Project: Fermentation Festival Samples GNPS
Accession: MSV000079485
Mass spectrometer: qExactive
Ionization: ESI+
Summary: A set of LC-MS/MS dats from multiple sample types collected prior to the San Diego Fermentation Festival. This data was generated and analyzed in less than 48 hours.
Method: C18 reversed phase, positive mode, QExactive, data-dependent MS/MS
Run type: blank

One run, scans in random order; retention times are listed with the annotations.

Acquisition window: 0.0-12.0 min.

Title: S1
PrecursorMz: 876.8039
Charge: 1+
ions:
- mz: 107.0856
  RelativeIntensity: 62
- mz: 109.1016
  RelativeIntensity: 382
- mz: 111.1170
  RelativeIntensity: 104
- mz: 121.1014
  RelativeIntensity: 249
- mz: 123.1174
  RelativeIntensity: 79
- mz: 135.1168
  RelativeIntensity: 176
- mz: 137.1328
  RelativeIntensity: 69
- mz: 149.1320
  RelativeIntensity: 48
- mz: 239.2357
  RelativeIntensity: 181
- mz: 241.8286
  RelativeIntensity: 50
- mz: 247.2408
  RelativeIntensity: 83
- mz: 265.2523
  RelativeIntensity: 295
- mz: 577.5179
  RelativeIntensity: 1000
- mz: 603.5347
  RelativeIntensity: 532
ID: triacylglycerol; TG 52:2; C55H102O6; [M+NH4]+. Observed at 612 s.
Peak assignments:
  107.0856: C8H11+
  109.1016: C8H13+
  111.1170: C8H15+
  123.1174: C9H15+
  135.1168: C10H15+
  137.1328: C10H17+
  149.1320: C11H17+
  239.2357: C16H31O+
  247.2408: C18H31+
  265.2523: C18H33O+
  577.5179: C37H69O4+
  603.5347: C39H71O4+

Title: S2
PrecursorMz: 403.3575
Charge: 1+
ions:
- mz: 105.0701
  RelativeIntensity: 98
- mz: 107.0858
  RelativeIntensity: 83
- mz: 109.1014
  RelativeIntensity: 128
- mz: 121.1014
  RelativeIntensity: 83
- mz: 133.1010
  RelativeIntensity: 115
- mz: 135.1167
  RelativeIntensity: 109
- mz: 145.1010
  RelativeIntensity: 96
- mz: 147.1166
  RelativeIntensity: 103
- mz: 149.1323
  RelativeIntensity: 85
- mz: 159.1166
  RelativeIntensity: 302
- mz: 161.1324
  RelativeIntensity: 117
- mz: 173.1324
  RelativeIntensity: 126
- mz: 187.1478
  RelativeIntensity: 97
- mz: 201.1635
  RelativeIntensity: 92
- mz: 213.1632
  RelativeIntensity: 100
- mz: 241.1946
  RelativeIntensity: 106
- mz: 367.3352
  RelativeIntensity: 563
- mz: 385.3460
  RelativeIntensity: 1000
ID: [M+H]+ of C27H46O2; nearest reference CC(C)CCCC(C)C1CCC2C3CC4OC45CC(O)CCC5(C)C3CCC12C, or a close isomer. Observed at 399 s.
Peak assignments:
  105.0701: C8H9+
  107.0858: C8H11+
  109.1014: C8H13+
  133.1010: C10H13+
  135.1167: C10H15+
  145.1010: C11H13+
  147.1166: C11H15+
  149.1323: C11H17+
  159.1166: C12H15+
  161.1324: C12H17+
  173.1324: C13H17+
  187.1478: C14H19+
  201.1635: C15H21+
  213.1632: C16H21+ (loss of C11H26O2)
  367.3352: C27H43+ (loss of 2 H2O)
  385.3460: C27H45O+ (loss of H2O)

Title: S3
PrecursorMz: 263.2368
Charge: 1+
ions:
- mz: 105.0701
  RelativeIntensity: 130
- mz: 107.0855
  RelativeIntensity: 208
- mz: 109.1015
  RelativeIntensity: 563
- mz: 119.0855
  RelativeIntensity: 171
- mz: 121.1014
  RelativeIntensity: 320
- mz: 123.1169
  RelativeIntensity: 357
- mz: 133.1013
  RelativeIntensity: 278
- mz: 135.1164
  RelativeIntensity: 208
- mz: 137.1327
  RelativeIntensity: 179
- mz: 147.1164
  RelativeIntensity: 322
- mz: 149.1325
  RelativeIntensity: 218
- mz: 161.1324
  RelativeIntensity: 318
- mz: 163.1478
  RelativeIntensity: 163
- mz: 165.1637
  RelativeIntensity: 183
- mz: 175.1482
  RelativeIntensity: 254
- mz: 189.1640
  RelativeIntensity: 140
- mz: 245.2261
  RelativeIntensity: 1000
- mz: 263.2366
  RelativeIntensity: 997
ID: [M+H-H2O]+ of FA 18:2, C18H32O2; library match, given at the level the spectrum supports. The chain is known only by its carbons and double bonds. Belongs to fatty acid. Observed at 399 s.
Peak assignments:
  105.0701: C8H9+ (loss of C10H22O)
  107.0855: C8H11+ (loss of C10H20O)
  109.1015: C8H13+ (loss of C10H18O)
  119.0855: C9H11+ (loss of C9H20O)
  123.1169: C9H15+ (loss of C9H16O)
  133.1013: C10H13+ (loss of C8H18O)
  135.1164: C10H15+ (loss of C8H16O)
  137.1327: C10H17+ (loss of C8H14O)
  147.1164: C11H15+ (loss of C7H16O)
  149.1325: C11H17+ (loss of C7H14O)
  161.1324: C12H17+ (loss of C6H14O)
  163.1478: C12H19+ (loss of C6H12O)
  165.1637: C12H21+ (loss of C6H10O)
  175.1482: C13H19+ (loss of C5H12O)
  189.1640: C14H21+ (loss of C4H10O)
  245.2261: C18H29+ (loss of H2O)
  263.2366: C18H31O+ (precursor)

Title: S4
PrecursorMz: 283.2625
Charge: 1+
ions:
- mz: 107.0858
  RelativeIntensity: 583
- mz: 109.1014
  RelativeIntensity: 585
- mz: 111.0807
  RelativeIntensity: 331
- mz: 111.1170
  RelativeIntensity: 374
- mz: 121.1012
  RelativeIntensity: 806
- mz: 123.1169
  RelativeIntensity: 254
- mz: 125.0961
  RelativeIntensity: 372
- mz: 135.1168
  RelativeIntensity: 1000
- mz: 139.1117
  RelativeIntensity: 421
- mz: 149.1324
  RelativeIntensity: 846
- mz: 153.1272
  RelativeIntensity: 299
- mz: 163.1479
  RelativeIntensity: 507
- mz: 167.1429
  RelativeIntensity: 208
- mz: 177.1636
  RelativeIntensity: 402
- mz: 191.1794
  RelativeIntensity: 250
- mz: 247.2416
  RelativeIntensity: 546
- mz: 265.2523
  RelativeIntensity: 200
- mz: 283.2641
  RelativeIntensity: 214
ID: [M+H]+ of C18H34O2. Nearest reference: FA 18:1; the fit is partial. Double-bond position and branching are not determined. (fatty acid). Observed at 420 s.
Peak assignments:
  107.0858: C8H11+ (loss of C10H24O2)
  109.1014: C8H13+ (loss of C10H22O2)
  111.0807: C7H11O+ (loss of C11H24O)
  111.1170: C8H15+ (loss of C10H20O2)
  123.1169: C9H15+ (loss of C9H20O2)
  125.0961: C8H13O+ (loss of C10H22O)
  135.1168: C10H15+ (loss of C8H20O2)
  139.1117: C9H15O+ (loss of C9H20O)
  149.1324: C11H17+ (loss of C7H18O2)
  153.1272: C10H17O+ (loss of C8H18O)
  167.1429: C11H19O+ (loss of C7H16O)
  247.2416: C18H31+ (loss of 2 H2O)
  265.2523: C18H33O+ (loss of H2O)
  283.2641: C18H35O2+ (precursor)

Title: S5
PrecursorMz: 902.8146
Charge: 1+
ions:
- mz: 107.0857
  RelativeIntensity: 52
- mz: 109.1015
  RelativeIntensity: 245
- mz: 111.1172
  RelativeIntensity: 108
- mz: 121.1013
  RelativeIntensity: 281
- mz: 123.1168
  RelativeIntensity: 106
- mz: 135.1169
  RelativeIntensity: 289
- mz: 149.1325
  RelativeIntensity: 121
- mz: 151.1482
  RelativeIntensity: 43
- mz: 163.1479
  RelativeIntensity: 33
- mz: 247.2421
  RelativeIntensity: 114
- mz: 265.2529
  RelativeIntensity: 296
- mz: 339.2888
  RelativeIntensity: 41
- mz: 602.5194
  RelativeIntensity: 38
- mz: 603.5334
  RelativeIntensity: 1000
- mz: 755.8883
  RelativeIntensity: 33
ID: Lipid: TG 54:3 (C57H104O6, [M+NH4]+). Observed at 591 s.
Peak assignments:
  107.0857: C8H11+
  109.1015: C8H13+
  111.1172: C8H15+
  123.1168: C9H15+
  135.1169: C10H15+
  149.1325: C11H17+
  151.1482: C11H19+
  247.2421: C18H31+
  265.2529: C18H33O+
  339.2888: C21H39O3+
  603.5334: C39H71O4+

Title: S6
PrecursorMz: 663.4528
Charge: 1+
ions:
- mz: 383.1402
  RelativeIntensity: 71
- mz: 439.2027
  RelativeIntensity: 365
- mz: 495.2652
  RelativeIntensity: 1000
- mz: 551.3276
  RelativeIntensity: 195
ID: Level 2: Tris(2,4-di-tert-butylphenyl)phosphate | C42H63O4P | [M+H]+ | CC(C)(C)c1ccc(OP(=O)(Oc2ccc(C(C)(C)C)cc2C(C)(C)C)Oc2ccc(C(C)(C)C)cc2C(C)(C)C)c(C(C)(C)C)c1 Isomers are not excluded. Observed at 530 s.
Peak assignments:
  383.1402: C22H24O4P+
  439.2027: C26H32O4P+
  495.2652: C30H40O4P+ (loss of C12H24)
  551.3276: C34H48O4P+ (loss of C8H16)

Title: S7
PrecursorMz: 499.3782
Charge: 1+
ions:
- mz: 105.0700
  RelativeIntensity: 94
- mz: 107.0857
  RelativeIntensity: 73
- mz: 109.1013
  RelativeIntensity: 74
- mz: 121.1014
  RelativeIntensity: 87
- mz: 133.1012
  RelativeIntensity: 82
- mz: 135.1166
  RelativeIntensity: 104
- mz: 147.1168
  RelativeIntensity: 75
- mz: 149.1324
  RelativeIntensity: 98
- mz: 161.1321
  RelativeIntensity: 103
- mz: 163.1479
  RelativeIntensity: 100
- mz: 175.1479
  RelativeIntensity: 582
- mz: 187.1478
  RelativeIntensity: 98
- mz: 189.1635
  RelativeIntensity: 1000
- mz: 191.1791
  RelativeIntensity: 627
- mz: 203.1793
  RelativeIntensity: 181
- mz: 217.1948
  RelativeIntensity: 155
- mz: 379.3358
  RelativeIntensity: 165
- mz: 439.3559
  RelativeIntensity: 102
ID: Tentative: Ursolic acid 3-acetate (C32H50O4, [M+H]+), CC12CCC3(C(=O)O)CCC(C)C(C)C3C1=CCC1C3(C)CCC(OC(C)=O)C(C)(C)C3CCC12C, or a close isomer. Ambiguous: Oleanolic acid 3-acetate (CC(=O)OC1CCC2(C)C(CCC3(C)C2CC=C2C4CC(C)(C)CCC4(C(=O)O)CCC23C)C1(C)C) fits too. Observed at 408 s.
Peak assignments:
  105.0700: C8H9+
  107.0857: C8H11+
  109.1013: C8H13+
  133.1012: C10H13+
  135.1166: C10H15+
  147.1168: C11H15+
  149.1324: C11H17+
  161.1321: C12H17+
  163.1479: C12H19+
  175.1479: C13H19+
  189.1635: C14H21+
  191.1791: C14H23+
  203.1793: C15H23+
  217.1948: C16H25+
  439.3559: C30H47O2+ (loss of C2H4O2)
